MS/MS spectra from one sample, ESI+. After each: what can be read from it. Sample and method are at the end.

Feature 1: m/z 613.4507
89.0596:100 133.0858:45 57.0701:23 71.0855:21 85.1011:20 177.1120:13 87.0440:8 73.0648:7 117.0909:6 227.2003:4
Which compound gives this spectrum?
Composition C31H65O11+; not identified further. (p = 0.97). Elutes at 413 s.

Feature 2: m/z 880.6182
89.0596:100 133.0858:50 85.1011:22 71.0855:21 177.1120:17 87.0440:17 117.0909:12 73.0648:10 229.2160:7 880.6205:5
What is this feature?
Ion C42H90NO17+, likely [M+NH4]+ of C42H86O17; structure open. Likely class: Organooxygen compounds. (p = 0.94). Elutes at 388 s.
Ranked candidates for C42H86O17 [M+NH4]+: CCCCCCCCCCOCCOCCOCCOCCOCCOCCOCCOCCOCCOCCOCCOCCOCCOCCOCCOCCO: 0.30; something else: 0.70

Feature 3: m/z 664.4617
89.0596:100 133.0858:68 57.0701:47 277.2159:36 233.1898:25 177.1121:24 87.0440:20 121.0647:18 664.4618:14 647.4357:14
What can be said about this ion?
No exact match. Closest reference: Nonoxynol-9, CCCCCCCCCc1ccc(OCCOCCOCCOCCOCCOCCOCCOCCOCCO)cc1 ([M+NH4]+ 634.4525), shifted by +30.0106 (+CH2O). Formula C34H62O11, [M+NH4]+. The link is tentative. Elutes at 398 s.

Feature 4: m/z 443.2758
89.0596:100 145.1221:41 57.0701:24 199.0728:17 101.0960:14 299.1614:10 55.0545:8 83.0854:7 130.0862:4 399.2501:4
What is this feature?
Ion C20H44O8P+, likely [M+H]+ of C20H43O8P; structure open. (p = 0.96). Elutes at 403 s.
Ranked candidates for C20H43O8P [M+H]+: CCCCOCCOCCOP(=O)(OCCOCCCC)OCCOCCCC (in silico): 0.09; CCCCOCCOCCOP(=O)(OCCCC)OCCOCCOCCCC (in silico): 0.08; something else: 0.83

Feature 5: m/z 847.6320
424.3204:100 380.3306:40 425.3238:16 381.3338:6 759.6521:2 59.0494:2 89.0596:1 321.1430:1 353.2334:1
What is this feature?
No confident match or formula. Elutes at 381 s.

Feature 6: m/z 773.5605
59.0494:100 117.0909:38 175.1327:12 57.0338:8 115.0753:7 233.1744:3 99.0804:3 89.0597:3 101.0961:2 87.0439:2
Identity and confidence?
Composition C39H81O14+; not identified further. Likely class: Organooxygen compounds. (p = 0.91). Elutes at 387 s.

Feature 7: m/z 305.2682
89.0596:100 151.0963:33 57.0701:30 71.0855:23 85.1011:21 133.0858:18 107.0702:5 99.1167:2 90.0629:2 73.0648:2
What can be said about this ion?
Composition C17H37O4+; not identified further. (p = 1.00). Elutes at 415 s.

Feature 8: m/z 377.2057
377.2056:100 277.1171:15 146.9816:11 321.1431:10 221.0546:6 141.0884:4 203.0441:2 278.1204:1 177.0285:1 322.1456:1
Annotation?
Ion C16H35NaO6P+, likely [M+Na]+ of C16H35O6P; structure open. (p = 0.99). Elutes at 398 s.
Ranked candidates for C16H35O6P [M+Na]+: CCCCOCCOP(=O)(OCCCC)OCCOCCCC (in silico): 0.22; something else: 0.78

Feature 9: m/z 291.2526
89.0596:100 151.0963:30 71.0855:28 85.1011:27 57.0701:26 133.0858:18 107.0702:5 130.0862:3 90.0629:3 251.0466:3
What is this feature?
Composition C16H35O4+; not identified further. Likely class: Organooxygen compounds. (p = 1.00). Elutes at 389 s.

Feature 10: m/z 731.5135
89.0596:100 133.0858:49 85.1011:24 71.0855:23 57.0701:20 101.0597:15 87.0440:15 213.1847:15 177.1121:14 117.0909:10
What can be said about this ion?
Composition C36H75O14+; not identified further. (p = 0.95). Elutes at 392 s.

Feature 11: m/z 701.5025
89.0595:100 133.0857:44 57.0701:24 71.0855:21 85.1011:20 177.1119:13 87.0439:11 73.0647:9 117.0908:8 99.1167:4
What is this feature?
Composition C35H73O13+; not identified further. (p = 0.99). Elutes at 411 s.

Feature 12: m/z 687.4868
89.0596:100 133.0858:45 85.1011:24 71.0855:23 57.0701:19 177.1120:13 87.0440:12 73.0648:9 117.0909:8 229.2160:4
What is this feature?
Composition C34H71O13+; not identified further. (p = 0.96). Elutes at 390 s.

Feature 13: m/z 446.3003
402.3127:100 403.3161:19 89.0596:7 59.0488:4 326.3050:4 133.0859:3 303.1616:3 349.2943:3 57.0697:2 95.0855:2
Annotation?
No annotation. Elutes at 382 s.

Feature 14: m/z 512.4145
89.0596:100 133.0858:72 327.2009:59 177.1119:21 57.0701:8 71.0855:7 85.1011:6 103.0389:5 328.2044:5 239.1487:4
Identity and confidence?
Level 3: related to the [M+NH4]+ ion of Polidocanol, CCCCCCCCCCCCOCCOCCOCCOCCOCCOCCOCCOCCOCCO, with -C4H8O2 (-88.0524 Da). Likely C26H54O8, observed as [M+NH4]+. Treat the relationship as a lead only. Elutes at 414 s.

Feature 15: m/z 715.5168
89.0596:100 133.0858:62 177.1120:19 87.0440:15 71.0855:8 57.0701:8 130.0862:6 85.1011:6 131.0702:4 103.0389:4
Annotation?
Composition C36H75O13+; not identified further. (p = 0.98). Elutes at 411 s.

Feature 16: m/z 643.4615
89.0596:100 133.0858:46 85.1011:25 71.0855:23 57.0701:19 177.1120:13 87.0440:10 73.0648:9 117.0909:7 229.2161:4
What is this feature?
Composition C32H67O12+; not identified further. (p = 0.98). Elutes at 389 s.

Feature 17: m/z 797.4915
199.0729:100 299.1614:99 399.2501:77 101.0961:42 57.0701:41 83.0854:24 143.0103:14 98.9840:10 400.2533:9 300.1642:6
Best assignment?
Composition C36H79O14P2+; not identified further. (p = 0.93). Elutes at 404 s.

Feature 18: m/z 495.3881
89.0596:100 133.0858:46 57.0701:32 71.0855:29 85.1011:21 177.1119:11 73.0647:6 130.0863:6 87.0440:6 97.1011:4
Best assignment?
Composition C26H55O8+; not identified further. (p = 0.99). Elutes at 403 s.

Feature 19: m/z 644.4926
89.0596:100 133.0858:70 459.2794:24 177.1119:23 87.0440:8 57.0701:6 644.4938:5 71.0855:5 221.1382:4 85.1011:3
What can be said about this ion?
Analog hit: Polidocanol | CCCCCCCCCCCCOCCOCCOCCOCCOCCOCCOCCOCCOCCO | [M+NH4]+ | delta +44.0262 | +C2H4O. Ion C32H70NO11+, neutral C32H66O11. The formula is firmer than the structure. Elutes at 411 s.

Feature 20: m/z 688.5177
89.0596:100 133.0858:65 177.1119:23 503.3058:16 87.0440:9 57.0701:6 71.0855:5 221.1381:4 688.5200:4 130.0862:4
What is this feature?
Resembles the [M+NH4]+ spectrum of Polidocanol (CCCCCCCCCCCCOCCOCCOCCOCCOCCOCCOCCOCCOCCO, m/z 600.4681); the precursor differs by +C4H8O2. Likely C34H70O12, observed as [M+NH4]+. The formula is firmer than the structure. Elutes at 410 s.

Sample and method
Source given for the study: built environment
Instrument: Q Exactive
Sample: extract: 50% ethanol; setting: research building; surface location: elevatorFloor; material: linoleum surface swab; method: C18 positive ESI Q Exactive Plus
Title: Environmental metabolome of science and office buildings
Tags: built environment
Accession: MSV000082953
